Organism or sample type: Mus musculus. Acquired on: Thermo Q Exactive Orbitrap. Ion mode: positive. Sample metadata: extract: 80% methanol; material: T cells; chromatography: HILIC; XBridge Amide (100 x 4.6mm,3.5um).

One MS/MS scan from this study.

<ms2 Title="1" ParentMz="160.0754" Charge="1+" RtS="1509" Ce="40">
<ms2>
<peak mz="160.0757" intensity="100" ion="C10H10NO+ (precursor)"/>
<peak mz="147.0018" intensity="2"/>
<peak mz="132.0808" intensity="13" ion="C9H10N+"/>
<peak mz="130.0654" intensity="2" ion="C9H8N+"/>
<peak mz="115.0543" intensity="3" ion="C9H7+"/>
<peak mz="86.0601" intensity="2"/>
<peak mz="73.0839" intensity="3"/>
<peak mz="72.0841" intensity="1"/>
<peak mz="72.0811" intensity="8"/>
<peak mz="62.0480" intensity="2"/>
</ms2>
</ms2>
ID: Composition C10H10NO+; not identified further. Class: Indoles and derivatives.
